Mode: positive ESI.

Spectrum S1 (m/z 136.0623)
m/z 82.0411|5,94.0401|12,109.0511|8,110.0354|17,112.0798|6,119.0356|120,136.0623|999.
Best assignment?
The ion is C5H6N5+. Likely class: Imidazopyrimidines. Retention time: 0.5 min.
Fragment ions: 82.0411: C3H4N3+ (loss of C2H2N2); 94.0401: C4H4N3+ (loss of CH2N2); 109.0511: C4H5N4+ (loss of HCN); 119.0356: C5H3N4+ (loss of NH3); 136.0623: C5H6N5+ precursor

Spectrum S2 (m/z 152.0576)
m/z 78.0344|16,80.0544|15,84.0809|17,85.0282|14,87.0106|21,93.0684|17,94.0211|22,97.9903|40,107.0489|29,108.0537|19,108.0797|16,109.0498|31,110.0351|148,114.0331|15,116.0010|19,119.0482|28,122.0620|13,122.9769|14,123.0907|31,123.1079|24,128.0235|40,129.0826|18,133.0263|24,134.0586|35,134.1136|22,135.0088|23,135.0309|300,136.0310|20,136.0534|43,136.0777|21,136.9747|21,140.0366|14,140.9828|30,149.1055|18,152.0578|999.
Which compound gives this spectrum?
The ion is C5H6N5O+. Retention time: 0.6 min.
Fragment ions: 110.0351: C4H4N3O+ (loss of CH2N2); 135.0309: C5H3N4O+ (loss of NH3); 152.0578: C5H6N5O+ precursor

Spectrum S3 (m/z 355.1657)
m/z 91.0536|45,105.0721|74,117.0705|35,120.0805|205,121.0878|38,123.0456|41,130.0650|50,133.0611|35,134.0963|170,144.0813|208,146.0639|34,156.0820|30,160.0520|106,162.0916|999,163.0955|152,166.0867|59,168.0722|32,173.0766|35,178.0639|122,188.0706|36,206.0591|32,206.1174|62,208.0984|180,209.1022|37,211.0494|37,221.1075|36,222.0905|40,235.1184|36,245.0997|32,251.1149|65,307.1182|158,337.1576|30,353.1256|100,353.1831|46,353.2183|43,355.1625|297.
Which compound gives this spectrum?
Likely formula C20H22N2O4 ([M+H]+, ion C20H23N2O4+). Likely class: Carboxylic acids and derivatives. Retention time: 3.0 min.
Fragment ions: 91.0536: C7H7+; 120.0805: C8H10N+; 130.0650: C9H8N+; 134.0963: C9H12N+; 144.0813: C10H10N+; 160.0520: C10H8O2+•; 162.0916: C10H12NO+ (loss of C10H11NO3); 166.0867: C9H12NO2+ (loss of C11H11NO2); 206.1174: C12H16NO2+ (loss of C8H7NO2); 208.0984: C11H14NO3+ (loss of C9H9NO); 355.1625: C20H23N2O4+ precursor

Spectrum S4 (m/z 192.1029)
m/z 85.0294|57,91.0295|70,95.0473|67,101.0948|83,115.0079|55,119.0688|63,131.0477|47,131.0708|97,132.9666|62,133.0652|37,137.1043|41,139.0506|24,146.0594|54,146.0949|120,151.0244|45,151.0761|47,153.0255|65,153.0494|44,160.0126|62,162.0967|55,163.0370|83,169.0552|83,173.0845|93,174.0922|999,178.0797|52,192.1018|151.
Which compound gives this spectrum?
The ion is C11H14NO2+. Retention time: 3.1 min.
Fragment ions: 85.0294: C4H5O2+ (loss of C7H9N); 146.0594: C9H8NO+ (loss of C2H6O); 151.0761: C9H11O2+ (loss of C2H3N); 174.0922: C11H12NO+ (loss of H2O); 192.1018: C11H14NO2+ precursor

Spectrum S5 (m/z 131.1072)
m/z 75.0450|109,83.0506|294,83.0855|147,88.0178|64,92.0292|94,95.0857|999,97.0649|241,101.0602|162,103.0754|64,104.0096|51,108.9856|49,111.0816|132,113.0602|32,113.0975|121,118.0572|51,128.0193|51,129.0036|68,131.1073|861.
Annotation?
Likely formula C7H14O2 ([M+H]+, ion C7H15O2+). Retention time: 3.2 min.
Candidates for C7H14O2 [M+H]+, with the chance of each: CCC(C)CCC(=O)O, p=0.05; 5-methylhexanoic acid, CC(C)CCCC(=O)O, p=0.04; Heptanoate, CCCCCCC(=O)O, p=0.04; not listed, p=0.87
Fragment ions: 75.0450: C3H7O2+ (loss of C4H8); 83.0855: C6H11+ (loss of CH4O2); 95.0857: C7H11+ (loss of 2 H2O); 97.0649: C6H9O+ (loss of CH6O); 101.0602: C5H9O2+ (loss of C2H6); 103.0754: C5H11O2+ (loss of C2H4); 131.1073: C7H15O2+ precursor

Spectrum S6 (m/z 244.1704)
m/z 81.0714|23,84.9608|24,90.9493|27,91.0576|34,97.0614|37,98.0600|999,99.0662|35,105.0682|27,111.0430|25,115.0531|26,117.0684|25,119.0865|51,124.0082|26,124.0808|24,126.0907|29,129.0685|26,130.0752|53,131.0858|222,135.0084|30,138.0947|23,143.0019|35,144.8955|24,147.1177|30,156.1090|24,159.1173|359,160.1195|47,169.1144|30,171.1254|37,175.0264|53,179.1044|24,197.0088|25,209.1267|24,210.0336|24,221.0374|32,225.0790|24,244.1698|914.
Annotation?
The ion is C16H22NO+. Retention time: 4.0 min.
Fragment ions: 98.0600: C5H8NO+ (loss of C11H14); 119.0865: C9H11+ (loss of C7H11NO); 131.0858: C10H11+ (loss of C6H11NO); 159.1173: C12H15+ (loss of C4H7NO); 244.1698: C16H22NO+ precursor

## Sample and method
Organism or sample type: Eggerthella lenta
Acquired on: maXis
Preparation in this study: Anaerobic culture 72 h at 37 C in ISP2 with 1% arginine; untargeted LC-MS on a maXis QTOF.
Method: maXis
Time: 72 h
Strain: AB8n2
Medium: ISP2 with 1% arginine
Setting: anaerobic, 37 C
Data set: UCSF E lenta cultures of 30 isolates
